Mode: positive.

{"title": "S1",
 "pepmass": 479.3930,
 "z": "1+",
 "peaks": [[89.054, 75], [133.085, 374], [177.110, 322], [221.137, 75], [239.151, 94], [269.248, 54], [283.174, 580, "C12H27O7+"], [285.279, 261, "C18H37O2+"], [329.309, 176], [479.392, 1000, "C26H55O7+ precursor"]]}
Interpretation: Ion C26H55O7+, likely [M+H]+ of C26H54O7; structure open. Class: Organooxygen compounds. (p = 0.96). It comes off at 441 s.
Candidates for C26H54O7 [M+H]+, with the chance of each: 3,6,9,12,15,18-Hexaoxadotriacontan-1-ol, CCCCCCCCCCCCCCOCCOCCOCCOCCOCCOCCO: 31%; something else: 69%

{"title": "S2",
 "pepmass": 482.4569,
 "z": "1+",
 "peaks": [[226.215, 1000, "C14H28NO+"], [227.217, 149], [244.228, 493, "C14H30NO2+"], [245.229, 87], [254.247, 83, "C16H32NO+"], [255.249, 62], [272.266, 44], [482.450, 108, "C30H60NO3+ precursor"]]}
Interpretation: Ion C30H60NO3+, likely [M+H]+ of C30H59NO3; structure open. Class: Fatty Acyls. (p = 0.97). It comes off at 581 s.
Candidates for C30H59NO3 [M+H]+, with the chance of each: CCCCCCCCCCCCCCCC(=O)OCCNC(=O)CCCCCCCCCCC (in silico): 16%; something else: 84%

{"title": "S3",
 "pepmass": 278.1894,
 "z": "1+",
 "peaks": [[91.054, 22, "C7H7+"], [105.069, 24, "C8H9+"], [117.068, 17], [178.077, 12], [191.085, 44, "C15H11+ (C5H13N lost)"], [205.101, 23, "C16H13+ (C4H11N lost)"], [218.108, 27], [233.132, 131, "C18H17+ (C2H7N lost)"], [234.135, 23], [278.190, 1000, "C20H24N+ precursor"]]}
Interpretation: Ion formula C20H24N+; adduct and structure open. Class: Dibenzocycloheptenes. (p = 1.00). It comes off at 252 s.

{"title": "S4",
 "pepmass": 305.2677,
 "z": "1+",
 "peaks": [[89.058, 417], [97.103, 137], [107.071, 123, "C4H11O3+"], [133.087, 446], [151.095, 1000, "C6H15O4+"], [152.098, 119], [199.166, 79], [199.205, 148, "C13H27O+"], [243.230, 113, "C15H31O2+ (C2H6O2 lost)"], [305.268, 847, "C17H37O4+ precursor"]]}
Interpretation: Ion C17H37O4+, likely [M+H]+ of C17H36O4; structure open. Class: Organooxygen compounds. (p = 0.96). It comes off at 335 s.
Candidates for C17H36O4 [M+H]+, with the chance of each: 2-[2-(2-undecoxyethoxy)ethoxy]ethanol, CCCCCCCCCCCOCCOCCOCCO: 59%; something else: 41%

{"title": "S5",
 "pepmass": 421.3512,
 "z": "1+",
 "peaks": [[133.085, 557], [177.113, 184], [239.147, 765, "C10H23O6+"], [240.155, 122], [255.235, 180], [339.287, 1000, "C21H39O3+ (C2H10O3 lost)"], [340.287, 252], [341.308, 108], [405.310, 105], [421.353, 791, "C23H49O6+ precursor"]]}
Interpretation: Ion C23H49O6+, likely [M+H]+ of C23H48O6; structure open. Class: Organooxygen compounds. (p = 0.95). It comes off at 424 s.
Candidates for C23H48O6 [M+H]+, with the chance of each: 2-[2-[2-[2-(2-tridecoxyethoxy)ethoxy]ethoxy]ethoxy]ethanol, CCCCCCCCCCCCCOCCOCCOCCOCCOCCO: 23%; CC(C)CCCCCCCCCCOCCOCCOCCOCCOCCO: 8%; something else: 69%

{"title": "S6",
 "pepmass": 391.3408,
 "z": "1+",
 "peaks": [[89.058, 120], [107.070, 53, "C4H11O3+"], [113.132, 66, "C8H17+"], [133.087, 461], [177.111, 148], [195.122, 620, "C8H19O5+"], [196.125, 148], [197.226, 54, "C14H29+"], [285.270, 66], [391.339, 1000, "C22H47O5+ precursor"]]}
Interpretation: Ion C22H47O5+, likely [M+H]+ of C22H46O5; structure open. Class: Organooxygen compounds. (p = 0.94). It comes off at 445 s.
Candidates for C22H46O5 [M+H]+, with the chance of each: 2-[2-[2-(2-tetradecoxyethoxy)ethoxy]ethoxy]ethanol, CCCCCCCCCCCCCCOCCOCCOCCOCCO: 58%; something else: 42%

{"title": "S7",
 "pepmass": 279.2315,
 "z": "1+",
 "peaks": [[81.069, 40, "C6H9+"], [95.085, 175, "C7H11+"], [109.101, 128, "C8H13+"], [121.099, 44], [123.115, 64], [191.141, 31], [209.157, 46], [261.221, 64, "C18H29O+ (H2O lost)"], [277.213, 54], [279.231, 1000, "C18H31O2+ precursor"]]}
Interpretation: Ion formula C18H31O2+; adduct and structure open. (p = 1.00). It comes off at 355 s.

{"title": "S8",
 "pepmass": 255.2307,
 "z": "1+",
 "peaks": [[93.068, 129], [95.084, 242, "C7H11+"], [97.064, 137, "C6H9O+"], [121.104, 132], [167.142, 167, "C11H19O+ (C5H12O lost)"], [171.135, 142], [219.210, 402, "C16H27+ (2 H2O lost)"], [237.221, 1000, "C16H29O+ (H2O lost)"], [238.225, 111], [255.228, 422, "C16H31O2+ precursor"]]}
Interpretation: Ion formula C16H31O2+; adduct and structure open. May be an in-source fragment. (p = 1.00). It comes off at 428 s.

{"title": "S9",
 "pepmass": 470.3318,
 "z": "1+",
 "peaks": [[171.137, 1000, "C10H19O2+"], [172.143, 74], [177.113, 65, "C8H17O4+"], [225.004, 70], [453.306, 247, "C22H45O9+ (NH3 lost)"], [454.313, 47], [470.331, 213, "C22H48NO9+ precursor"]]}
Interpretation: Ion C22H48NO9+, likely [M+NH4]+ of C22H44O9; structure open. Class: Fatty Acyls. (p = 0.96). It comes off at 299 s.
Candidates for C22H44O9 [M+NH4]+, with the chance of each: CCCCCCCC(=O)OCCOCCOCCOCCOCCOCCOCCO: 49%; CCCCC(CC)C(=O)OCCOCCOCCOCCOCCOCCOCCO: 25%; something else: 26%

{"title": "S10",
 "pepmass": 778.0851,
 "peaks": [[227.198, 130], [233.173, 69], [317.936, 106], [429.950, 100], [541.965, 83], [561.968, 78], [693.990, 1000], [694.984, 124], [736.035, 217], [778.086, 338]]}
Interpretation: No annotation. It comes off at 560 s.

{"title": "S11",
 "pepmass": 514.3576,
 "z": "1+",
 "peaks": [[171.137, 1000, "C10H19O2+"], [172.142, 267], [497.332, 219, "C24H49O10+ (NH3 lost)"], [498.333, 57], [514.357, 437, "C24H52NO10+ precursor"]]}
Interpretation: Ion C24H52NO10+, likely [M+NH4]+ of C24H48O10; structure open. Class: Fatty Acyls. (p = 0.96). It comes off at 300 s.
Candidates for C24H48O10 [M+NH4]+, with the chance of each: CCCCCCCC(=O)OCCOCCOCCOCCOCCOCCOCCOCCO: 42%; CCCCC(CC)C(=O)OCCOCCOCCOCCOCCOCCOCCOCCO: 23%; something else: 35%

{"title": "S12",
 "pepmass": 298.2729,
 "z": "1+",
 "peaks": [[95.085, 48, "C7H11+"], [239.236, 289, "C16H31O+ (C2H5NO lost)"], [240.239, 68], [257.246, 1000, "C16H33O2+ (C2H3N lost)"], [258.249, 139], [275.259, 142]]}
Interpretation: Ion formula C18H36NO2+; adduct and structure open. (p = 0.95). It comes off at 459 s.

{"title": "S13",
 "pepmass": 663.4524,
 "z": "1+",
 "peaks": [[327.076, 159, "C18H16O4P+"], [383.140, 302, "C22H24O4P+"], [439.198, 267], [495.267, 468, "C30H40O4P+"], [496.268, 110], [551.326, 223, "C34H48O4P+"], [552.336, 144], [607.389, 293, "C38H56O4P+ (C4H8 lost)"], [608.395, 104], [663.453, 1000, "C42H64O4P+ precursor"]]}
Interpretation: Putatively Tris(2,4-di-tert-butylphenyl)phosphate (C42H63O4P, [M+H]+): CC(C)(C)c1ccc(OP(=O)(Oc2ccc(C(C)(C)C)cc2C(C)(C)C)Oc2ccc(C(C)(C)C)cc2C(C)(C)C)c(C(C)(C)C)c1. Belongs to Organic acids and derivatives / Organic phosphoric acids and derivatives. It comes off at 547 s.

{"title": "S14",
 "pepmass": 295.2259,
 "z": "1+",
 "peaks": [[93.069, 177, "C7H9+"], [147.115, 158, "C11H15+"], [149.134, 128], [151.107, 95], [163.109, 109], [171.100, 88, "C9H15O3+"], [179.143, 196, "C12H19O+"], [277.217, 1000, "C18H29O2+ (H2O lost)"], [278.224, 251], [295.227, 570, "C18H31O3+ precursor"]]}
Interpretation: Ion formula C18H31O3+; adduct and structure open. (p = 1.00). It comes off at 367 s.

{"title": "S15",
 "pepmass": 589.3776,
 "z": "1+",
 "peaks": [[85.101, 216, "C6H13+"], [125.132, 213, "C9H17+"], [179.074, 345, "C7H15O3S+"], [193.089, 585, "C8H17O3S+"], [207.104, 584, "C9H19O3S+"], [221.119, 713, "C10H21O3S+"], [235.137, 202, "C11H23O3S+"], [277.184, 1000, "C14H29O3S+"], [278.187, 250], [295.194, 261, "C14H31O4S+"]]}
Interpretation: Ion formula C28H61O8S2+; adduct and structure open. (p = 0.96). It comes off at 283 s.

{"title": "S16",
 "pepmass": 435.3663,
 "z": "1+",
 "peaks": [[85.102, 65, "C6H13+"], [89.059, 135], [133.086, 257], [177.113, 103], [197.220, 41], [221.141, 110], [239.148, 655, "C10H23O6+"], [240.148, 44], [285.274, 102], [435.370, 1000, "C24H51O6+ precursor"]]}
Interpretation: Ion C24H51O6+, likely [M+H]+ of C24H50O6; structure open. Class: Organooxygen compounds. (p = 0.96). It comes off at 444 s.
Candidates for C24H50O6 [M+H]+, with the chance of each: CCCCCCCCCCCCCCOCCOCCOCCOCCOCCO: 38%; CCCCCCCCOCCOCCOCCOCCOCCOCCCCCC: 14%; CCCCCCCOCCOCCOCCOCCOCCOCCCCCCC: 5%; something else: 43%

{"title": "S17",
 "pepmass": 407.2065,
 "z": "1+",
 "peaks": [[327.251, 1000, "C17H36NaO4+ (SO3 lost)"], [328.255, 162], [407.208, 173, "C17H36NaO7S+ precursor"]]}
Interpretation: Ion C17H36NaO7S+, likely [M+Na]+ of C17H36O7S; structure open. Class: Organic sulfuric acids and derivatives. (p = 0.94). It comes off at 334 s.
Candidates for C17H36O7S [M+Na]+, with the chance of each: 2-[2-(2-undecoxyethoxy)ethoxy]ethyl hydrogen sulfate, CCCCCCCCCCCOCCOCCOCCOS(=O)(=O)O: 46%; something else: 54%

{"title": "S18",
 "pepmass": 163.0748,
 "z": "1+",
 "peaks": [[105.032, 310, "C7H5O+ (C3H6O lost)"], [106.034, 13], [163.075, 1000, "C10H11O2+ precursor"]]}
Interpretation: Ion formula C10H11O2+; adduct and structure open. May be an in-source fragment. (p = 0.97). It comes off at 367 s.

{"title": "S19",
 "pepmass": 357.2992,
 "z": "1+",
 "peaks": [[97.104, 68], [109.101, 160, "C8H13+"], [247.243, 519, "C18H31+"], [248.248, 94], [265.253, 1000, "C18H33O+ (C3H8O3 lost)"], [266.257, 337], [283.258, 139], [339.289, 534, "C21H39O3+ (H2O lost)"], [340.295, 74], [357.296, 273, "C21H41O4+ precursor"]]}
Interpretation: Level 3: C21H40O4 | [M+H]+ | MG 18:1 or isomer. Compound class: monoacylglycerol. It comes off at 442 s.

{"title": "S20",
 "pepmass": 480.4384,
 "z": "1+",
 "peaks": [[226.216, 1000, "C14H28NO+"], [227.219, 164], [244.227, 428, "C14H30NO2+"], [245.229, 44], [254.248, 41, "C16H32NO+"], [480.445, 66, "C30H58NO3+ precursor"]]}
Interpretation: Ion formula C30H58NO3+; adduct and structure open. (p = 0.98). It comes off at 556 s.

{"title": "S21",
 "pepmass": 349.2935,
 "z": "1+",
 "peaks": [[85.099, 93], [89.060, 349], [99.120, 61], [107.074, 75], [133.085, 188], [155.182, 62], [177.111, 213], [195.121, 618, "C8H19O5+"], [199.169, 227], [349.292, 1000, "C19H41O5+ precursor"]]}
Interpretation: Ion C19H41O5+, likely [M+H]+ of C19H40O5; structure open. Class: Organooxygen compounds. (p = 0.94). It comes off at 337 s.
Candidates for C19H40O5 [M+H]+, with the chance of each: 2-[2-[2-(2-undecoxyethoxy)ethoxy]ethoxy]ethanol, CCCCCCCCCCCOCCOCCOCCOCCO: 40%; 2-[2-[2-[2-(3-methyldecoxy)ethoxy]ethoxy]ethoxy]ethanol, CCCCCCCC(C)CCOCCOCCOCCOCCO: 3%; something else: 57%

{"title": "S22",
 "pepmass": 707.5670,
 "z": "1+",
 "peaks": [[240.231, 324, "C15H30NO+"], [262.211, 133, "C12H28N3O3+"], [299.305, 64, "C18H39N2O+"], [307.269, 258], [343.294, 71], [365.277, 1000], [366.282, 248], [707.564, 579, "C38H76N4NaO6+ precursor"]]}
Interpretation: Ion formula C38H76N4NaO6+; adduct and structure open. Class: Carboxylic acids and derivatives. (p = 0.98). It comes off at 279 s.

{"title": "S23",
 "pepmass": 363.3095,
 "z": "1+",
 "peaks": [[89.060, 211], [117.091, 41], [133.085, 213], [177.110, 104], [178.117, 49], [195.123, 850, "C8H19O5+"], [196.126, 40], [257.247, 99, "C16H33O2+"], [347.317, 37], [363.311, 1000, "C20H43O5+ precursor"]]}
Interpretation: [M+H]+ of C20H42O5. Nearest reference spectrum 3,6,9,12-Tetraoxatetracosan-1-ol, CCCCCCCCCCCCOCCOCCOCCOCCO; the fit is partial, so an isomer is as likely. Chain isomers are possible. It comes off at 403 s.

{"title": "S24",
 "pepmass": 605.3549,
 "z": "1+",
 "peaks": [[133.085, 132, "C6H13O3+"], [177.115, 55], [199.207, 59, "C13H27O+"], [221.137, 47, "C10H21O5+"], [287.259, 57, "C17H35O3+"], [371.229, 88, "C16H35O9+"], [525.399, 1000, "C27H57O9+ (SO3 lost)"], [526.405, 193], [527.405, 46]]}
Interpretation: Ion C27H57O12S+, likely [M+H]+ of C27H56O12S; structure open. Class: Organic sulfuric acids and derivatives. (p = 0.95). It comes off at 345 s.
Candidates for C27H56O12S [M+H]+, with the chance of each: CCCCCCCCCCCOCCOCCOCCOCCOCCOCCOCCOCCOS(=O)(=O)O (in silico): 22%; something else: 78%

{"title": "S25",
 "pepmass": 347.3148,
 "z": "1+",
 "peaks": [[83.082, 80], [89.059, 373], [112.123, 99], [127.147, 111, "C9H19+"], [133.086, 456], [151.097, 1000, "C6H15O4+"], [197.229, 81], [345.322, 92], [345.365, 96], [347.317, 596, "C20H43O4+ precursor"]]}
Interpretation: Ion C20H43O4+, likely [M+H]+ of C20H42O4; structure open. Class: Organooxygen compounds. (p = 0.96). It comes off at 402 s.
Candidates for C20H42O4 [M+H]+, with the chance of each: 2-[2-(2-tetradecoxyethoxy)ethoxy]ethanol, CCCCCCCCCCCCCCOCCOCCOCCO: 38%; something else: 62%

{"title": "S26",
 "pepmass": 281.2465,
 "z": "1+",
 "peaks": [[95.085, 300, "C7H11+"], [97.102, 343, "C7H13+"], [111.118, 243, "C8H15+"], [125.134, 213], [151.108, 222], [161.131, 235], [211.169, 200, "C13H23O2+ (C5H10 lost)"], [245.225, 917, "C18H29+ (2 H2O lost)"], [263.236, 1000, "C18H31O+ (H2O lost)"], [281.246, 395, "C18H33O2+ precursor"]]}
Interpretation: Ion formula C18H33O2+; adduct and structure open. Class: Fatty Acyls. (p = 1.00). It comes off at 448 s.

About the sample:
Organism: Homo sapiens
Mass spectrometer: maXis
Preparation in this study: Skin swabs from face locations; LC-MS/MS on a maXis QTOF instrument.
Run details: material: facial skin swab; time: day 1, 0 hours after first use; treatment: Colgate facial cleanser
Dataset: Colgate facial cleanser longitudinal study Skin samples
Keywords: Facial cleanser, skin, temporal
